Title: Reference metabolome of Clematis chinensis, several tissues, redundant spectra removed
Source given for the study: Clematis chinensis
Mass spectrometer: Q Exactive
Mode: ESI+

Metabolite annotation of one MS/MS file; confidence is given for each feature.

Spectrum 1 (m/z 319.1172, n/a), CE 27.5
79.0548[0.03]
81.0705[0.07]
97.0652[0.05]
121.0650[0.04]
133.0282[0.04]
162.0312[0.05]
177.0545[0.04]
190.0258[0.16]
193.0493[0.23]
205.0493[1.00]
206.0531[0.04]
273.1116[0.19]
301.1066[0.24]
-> Peaks explained: 301.1066 C17H17O5+, 273.1116 C16H17O4+, 205.0493 C11H9O4+, 193.0493 C10H9O4+. Likely formula C17H18O6 ([M+H]+, ion C17H19O6+). (p = 0.93).
Chance of each structure for C17H18O6 [M+H]+: CC(=CCc1c(O)c2c(c(C)c1C=O)COC2=O)CCC(=O)O (0.11) | something else (0.89)

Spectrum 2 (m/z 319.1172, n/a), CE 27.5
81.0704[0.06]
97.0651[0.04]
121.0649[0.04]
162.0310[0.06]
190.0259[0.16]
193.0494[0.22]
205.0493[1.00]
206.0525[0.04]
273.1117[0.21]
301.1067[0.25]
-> Likely formula C17H18O6 ([M+H]+, ion C17H19O6+). (p = 0.93).
Chance of each structure for C17H18O6 [M+H]+: CC(=CCc1c(O)c2c(c(C)c1C=O)COC2=O)CCC(=O)O (0.11) | something else (0.89)

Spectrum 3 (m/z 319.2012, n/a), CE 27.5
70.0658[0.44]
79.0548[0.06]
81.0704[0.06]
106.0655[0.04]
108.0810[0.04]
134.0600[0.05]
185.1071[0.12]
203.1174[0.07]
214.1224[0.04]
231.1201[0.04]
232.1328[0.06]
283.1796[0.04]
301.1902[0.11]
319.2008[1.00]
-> Main product ions: 301.1902 C18H25N2O2+, 185.1071 C12H13N2+, 70.0658 C4H8N+. Likely formula C18H26N2O3 ([M+H]+, ion C18H27N2O3+). (p = 0.81)

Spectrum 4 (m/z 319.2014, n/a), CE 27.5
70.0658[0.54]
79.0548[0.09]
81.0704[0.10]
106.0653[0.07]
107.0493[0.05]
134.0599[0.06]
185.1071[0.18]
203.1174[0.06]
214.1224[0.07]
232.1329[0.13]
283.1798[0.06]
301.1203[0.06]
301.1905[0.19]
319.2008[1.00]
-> Fragments: 301.1905 C18H25N2O2+, 232.1329 C14H18NO2+, 185.1071 C12H13N2+, 81.0704 C6H9+, 79.0548 C6H7+, 70.0658 C4H8N+. Likely formula C18H26N2O3 ([M+H]+, ion C18H27N2O3+). (p = 0.81)

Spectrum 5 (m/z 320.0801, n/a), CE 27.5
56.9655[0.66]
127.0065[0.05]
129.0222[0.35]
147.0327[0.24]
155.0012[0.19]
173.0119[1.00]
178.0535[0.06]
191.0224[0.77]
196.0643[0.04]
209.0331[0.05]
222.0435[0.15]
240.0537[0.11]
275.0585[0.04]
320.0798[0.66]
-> No confident match or formula.

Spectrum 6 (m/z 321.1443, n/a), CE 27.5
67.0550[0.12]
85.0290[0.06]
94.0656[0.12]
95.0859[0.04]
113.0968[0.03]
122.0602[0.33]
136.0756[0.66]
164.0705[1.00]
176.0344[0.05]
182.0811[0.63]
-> Assigned ions: 182.0811 C9H12NO3+, 164.0705 C9H10NO2+, 136.0756 C8H10NO+, 122.0602 C7H8NO+. The ion is C16H21N2O5+. (p = 0.98)

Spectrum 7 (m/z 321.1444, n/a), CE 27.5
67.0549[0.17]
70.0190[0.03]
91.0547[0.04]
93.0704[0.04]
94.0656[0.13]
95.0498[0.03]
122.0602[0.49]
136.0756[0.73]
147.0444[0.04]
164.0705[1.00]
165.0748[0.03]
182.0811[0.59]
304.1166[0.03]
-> Fragment formulas: 182.0811 C9H12NO3+, 164.0705 C9H10NO2+, 136.0756 C8H10NO+, 122.0602 C7H8NO+. The ion is C16H21N2O5+. (p = 0.98)

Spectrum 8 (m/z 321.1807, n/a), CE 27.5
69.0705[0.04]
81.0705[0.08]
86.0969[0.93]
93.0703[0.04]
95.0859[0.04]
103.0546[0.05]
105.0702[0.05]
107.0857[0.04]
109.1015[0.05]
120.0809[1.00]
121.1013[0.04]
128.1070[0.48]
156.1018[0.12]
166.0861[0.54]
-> Fragment formulas: 120.0809 C8H10N+, 86.0969 C5H12N+. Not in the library, but it fragments like 2-pentanamido-3-phenylpropanoic acid (CCCCC(=O)NC(Cc1ccccc1)C(=O)O) offset by +71.0371 = +C3H5NO. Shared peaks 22, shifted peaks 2. So [M+H]+ of C17H24N2O4. The formula is firmer than the structure.

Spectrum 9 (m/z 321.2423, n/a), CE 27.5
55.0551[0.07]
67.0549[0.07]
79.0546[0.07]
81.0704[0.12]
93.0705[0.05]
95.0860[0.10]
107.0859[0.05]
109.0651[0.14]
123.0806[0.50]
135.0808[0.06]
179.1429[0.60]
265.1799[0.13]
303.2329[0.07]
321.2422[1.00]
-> Assigned ions: 179.1429 C12H19O+, 123.0806 C8H11O+. The ion is C20H33O3+. (p = 1.00)

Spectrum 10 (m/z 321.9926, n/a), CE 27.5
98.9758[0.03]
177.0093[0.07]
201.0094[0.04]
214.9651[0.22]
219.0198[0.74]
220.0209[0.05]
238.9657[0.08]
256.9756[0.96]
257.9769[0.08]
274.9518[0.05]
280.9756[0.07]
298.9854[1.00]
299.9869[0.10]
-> No annotation.

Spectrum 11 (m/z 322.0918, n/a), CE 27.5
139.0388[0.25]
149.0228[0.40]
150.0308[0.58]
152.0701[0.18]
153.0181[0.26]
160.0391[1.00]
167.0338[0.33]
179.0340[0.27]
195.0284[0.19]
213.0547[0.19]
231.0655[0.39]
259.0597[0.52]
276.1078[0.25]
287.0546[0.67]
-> Fragments: 287.0546 C15H11O6+, 259.0597 C14H11O5+, 160.0391 C9H6NO2+, 149.0228 C8H5O3+. The ion is C15H16NO7+. (p = 1.00)

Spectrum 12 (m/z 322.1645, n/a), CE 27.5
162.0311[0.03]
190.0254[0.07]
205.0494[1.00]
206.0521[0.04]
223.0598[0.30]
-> Tentative composition C17H24NO5+. (p = 0.83)

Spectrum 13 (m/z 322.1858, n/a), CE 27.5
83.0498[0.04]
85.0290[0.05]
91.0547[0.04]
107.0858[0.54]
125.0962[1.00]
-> Assigned ions: 125.0962 C8H13O+, 107.0858 C8H11+. Likely formula C14H24O7 ([M+NH4]+, ion C14H28NO7+). (p = 0.99)

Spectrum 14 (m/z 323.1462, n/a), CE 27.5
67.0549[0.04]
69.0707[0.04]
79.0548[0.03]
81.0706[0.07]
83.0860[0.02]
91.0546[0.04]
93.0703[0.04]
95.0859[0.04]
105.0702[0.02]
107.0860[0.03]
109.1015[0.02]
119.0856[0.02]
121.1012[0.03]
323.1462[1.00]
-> Fragments: 95.0859 C7H11+, 93.0703 C7H9+, 81.0706 C6H9+, 67.0549 C5H7+. Tentative composition C15H24NaO6+. (p = 0.83)

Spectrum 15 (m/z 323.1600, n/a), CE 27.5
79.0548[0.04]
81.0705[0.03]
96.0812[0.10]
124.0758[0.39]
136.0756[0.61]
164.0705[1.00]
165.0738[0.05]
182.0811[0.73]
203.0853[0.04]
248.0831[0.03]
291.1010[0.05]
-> Fragments: 182.0811 C9H12NO3+, 164.0705 C9H10NO2+, 136.0756 C8H10NO+, 124.0758 C7H10NO+, 96.0812 C6H10N+, 79.0548 C6H7+. Tentative composition C16H23N2O5+. (p = 0.51)

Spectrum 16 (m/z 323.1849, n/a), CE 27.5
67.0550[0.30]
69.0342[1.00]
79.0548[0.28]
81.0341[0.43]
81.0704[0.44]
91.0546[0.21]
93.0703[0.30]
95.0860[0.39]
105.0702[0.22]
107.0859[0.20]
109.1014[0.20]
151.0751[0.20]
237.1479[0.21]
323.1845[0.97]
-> Fragment formulas: 95.0860 C7H11+, 93.0703 C7H9+, 81.0704 C6H9+, 81.0341 C5H5O+, 69.0342 C4H5O+, 67.0550 C5H7+. The ion is C18H27O5+. (p = 0.98).
Chance of each structure for C18H26O5 [M+H]+: C=C(C)C(=O)OC1CC2OC1CC2CCCCC1COC(=O)C1 (0.09) | C=C(C)C(=O)OC1CC2CC(CCCCC3COC(=O)C3)C1O2 (0.04) | something else (0.87)

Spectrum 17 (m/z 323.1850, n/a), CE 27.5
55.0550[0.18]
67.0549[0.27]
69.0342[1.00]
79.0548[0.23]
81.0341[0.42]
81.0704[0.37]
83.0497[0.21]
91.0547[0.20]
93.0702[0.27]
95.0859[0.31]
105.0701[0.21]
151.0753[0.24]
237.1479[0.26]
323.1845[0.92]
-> Main product ions: 81.0704 C6H9+, 81.0341 C5H5O+, 69.0342 C4H5O+. The ion is C18H27O5+. (p = 0.98).
Chance of each structure for C18H26O5 [M+H]+: C=C(C)C(=O)OC1CC2OC1CC2CCCCC1COC(=O)C1 (0.09) | C=C(C)C(=O)OC1CC2CC(CCCCC3COC(=O)C3)C1O2 (0.04) | something else (0.87)

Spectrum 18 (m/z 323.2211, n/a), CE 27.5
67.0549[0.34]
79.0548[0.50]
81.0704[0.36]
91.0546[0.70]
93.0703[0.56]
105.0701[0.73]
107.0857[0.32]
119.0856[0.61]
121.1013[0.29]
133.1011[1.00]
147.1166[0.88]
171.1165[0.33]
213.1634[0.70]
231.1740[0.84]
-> Fragment formulas: 231.1740 C16H23O+, 147.1166 C11H15+, 133.1011 C10H13+. The ion is C19H31O4+. (p = 1.00)

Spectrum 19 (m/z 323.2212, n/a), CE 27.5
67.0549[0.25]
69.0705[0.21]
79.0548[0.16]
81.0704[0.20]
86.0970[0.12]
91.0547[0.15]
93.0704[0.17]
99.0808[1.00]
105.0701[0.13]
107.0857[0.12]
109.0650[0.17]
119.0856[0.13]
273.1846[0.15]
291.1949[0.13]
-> Fragment formulas: 109.0650 C7H9O+, 99.0808 C6H11O+, 93.0704 C7H9+, 81.0704 C6H9+, 69.0705 C5H9+, 67.0549 C5H7+. Best formula C19H30O4 as [M+H]+; not identified further.

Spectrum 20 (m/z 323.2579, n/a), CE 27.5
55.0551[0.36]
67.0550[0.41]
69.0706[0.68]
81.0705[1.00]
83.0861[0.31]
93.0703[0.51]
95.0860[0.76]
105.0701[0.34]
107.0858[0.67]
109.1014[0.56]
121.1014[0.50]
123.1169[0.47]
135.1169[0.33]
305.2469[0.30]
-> Main product ions: 95.0860 C7H11+, 81.0705 C6H9+, 69.0706 C5H9+. The ion is C20H35O3+. (p = 0.99)

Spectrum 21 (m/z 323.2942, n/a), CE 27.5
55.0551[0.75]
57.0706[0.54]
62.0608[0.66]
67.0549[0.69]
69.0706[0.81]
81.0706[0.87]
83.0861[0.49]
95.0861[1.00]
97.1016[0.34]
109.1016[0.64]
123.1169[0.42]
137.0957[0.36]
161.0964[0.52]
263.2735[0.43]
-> Assigned ions: 95.0861 C7H11+, 81.0706 C6H9+, 69.0706 C5H9+, 55.0551 C4H7+. The ion is C21H39O2+. (p = 0.99)

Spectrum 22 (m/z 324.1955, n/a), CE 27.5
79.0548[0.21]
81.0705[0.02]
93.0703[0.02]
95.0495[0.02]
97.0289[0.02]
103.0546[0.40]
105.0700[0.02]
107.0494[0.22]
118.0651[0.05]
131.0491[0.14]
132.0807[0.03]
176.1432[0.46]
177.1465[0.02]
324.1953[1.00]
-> Fragments: 176.1432 C12H18N+, 107.0494 C7H7O+, 103.0546 C8H7+, 79.0548 C6H7+. The ion is C21H26NO2+. (p = 0.99)

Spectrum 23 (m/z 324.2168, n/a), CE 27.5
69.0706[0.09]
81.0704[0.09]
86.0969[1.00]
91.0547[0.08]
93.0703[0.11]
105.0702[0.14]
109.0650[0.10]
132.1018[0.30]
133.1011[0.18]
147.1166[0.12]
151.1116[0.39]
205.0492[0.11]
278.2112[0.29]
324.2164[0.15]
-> Losses: CH2O2 (formic acid (or H2O + CO)) to 278.2112. Marker ions: 86.0969 leucine/isoleucine immonium. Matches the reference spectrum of JA-L-Ile. Formula C18H29NO4, ion [M+H]+, structure CCC=CCC1C(=O)CCC1CC(=O)NC(C(=O)O)C(C)CC. Isomers are not excluded. Class: Organic acids and derivatives > Carboxylic acids and derivatives.

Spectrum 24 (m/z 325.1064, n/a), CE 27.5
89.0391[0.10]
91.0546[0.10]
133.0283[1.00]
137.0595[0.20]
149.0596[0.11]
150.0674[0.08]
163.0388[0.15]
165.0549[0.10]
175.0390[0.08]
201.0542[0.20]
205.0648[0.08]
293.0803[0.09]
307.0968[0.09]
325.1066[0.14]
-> Fragment formulas: 201.0542 C12H9O3+, 137.0595 C8H9O2+, 133.0283 C8H5O2+. The ion is C19H17O5+. (p = 0.99)

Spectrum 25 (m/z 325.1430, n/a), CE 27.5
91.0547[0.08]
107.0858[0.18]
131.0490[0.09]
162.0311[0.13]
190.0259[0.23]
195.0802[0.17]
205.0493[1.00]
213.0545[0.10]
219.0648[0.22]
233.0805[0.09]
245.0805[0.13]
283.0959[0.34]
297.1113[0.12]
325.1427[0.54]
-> Peaks explained: 283.0959 C17H15O4+, 245.0805 C14H13O4+, 219.0648 C12H11O4+, 205.0493 C11H9O4+, 195.0802 C14H11O+, 107.0858 C8H11+. Tentative composition C20H21O4+. (p = 0.81)

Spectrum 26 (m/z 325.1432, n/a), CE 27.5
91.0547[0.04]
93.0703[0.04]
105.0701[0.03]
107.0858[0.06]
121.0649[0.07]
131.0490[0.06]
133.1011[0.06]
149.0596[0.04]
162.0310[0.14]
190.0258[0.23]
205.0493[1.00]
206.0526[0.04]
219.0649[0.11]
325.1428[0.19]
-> Fragments: 219.0649 C12H11O4+, 205.0493 C11H9O4+, 131.0490 C9H7O+, 121.0649 C8H9O+. Tentative composition C20H21O4+. (p = 0.81)

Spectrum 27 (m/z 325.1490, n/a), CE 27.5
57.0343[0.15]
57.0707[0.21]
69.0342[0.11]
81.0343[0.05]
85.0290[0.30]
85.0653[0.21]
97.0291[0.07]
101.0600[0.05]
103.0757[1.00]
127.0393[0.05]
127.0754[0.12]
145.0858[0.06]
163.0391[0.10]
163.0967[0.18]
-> Assigned ions: 103.0757 C5H11O2+, 85.0653 C5H9O+, 85.0290 C4H5O2+. Likely formula C13H24O9 ([M+H]+, ion C13H25O9+). (p = 0.97)

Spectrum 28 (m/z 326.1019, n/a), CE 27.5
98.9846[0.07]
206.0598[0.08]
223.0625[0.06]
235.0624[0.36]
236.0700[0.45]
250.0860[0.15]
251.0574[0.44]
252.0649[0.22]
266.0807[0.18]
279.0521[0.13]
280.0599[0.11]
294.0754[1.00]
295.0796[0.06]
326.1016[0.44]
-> Peaks explained: 294.0754 C17H12NO4+, 252.0649 C15H10NO3+, 236.0700 C15H10NO2+. Likely formula C18H15NO5 ([M+H]+, ion C18H16NO5+). (p = 0.84).
Chance of each structure for C18H15NO5 [M+H]+: COC=C(C(=O)OC)c1ccccc1Oc1nc2ccccc2o1 (0.21) | COC=C1C(=O)N(c2cc(C(=O)OC)ccc2O)c2ccccc21 (0.17) | something else (0.62)

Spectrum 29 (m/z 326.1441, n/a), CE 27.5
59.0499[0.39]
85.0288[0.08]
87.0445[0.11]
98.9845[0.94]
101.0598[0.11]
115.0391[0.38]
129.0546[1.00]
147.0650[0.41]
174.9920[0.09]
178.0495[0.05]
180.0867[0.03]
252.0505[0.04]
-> Likely formula C12H20O9 ([M+NH4]+, ion C12H24NO9+). (p = 0.98)

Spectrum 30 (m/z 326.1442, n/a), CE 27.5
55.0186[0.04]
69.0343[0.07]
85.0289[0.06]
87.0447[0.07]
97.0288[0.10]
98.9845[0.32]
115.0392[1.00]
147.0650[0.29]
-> Fragment formulas: 147.0650 C6H11O4+, 115.0392 C5H7O3+, 97.0288 C5H5O2+, 69.0343 C4H5O+. Likely formula C12H20O9 ([M+NH4]+, ion C12H24NO9+). (p = 0.99)
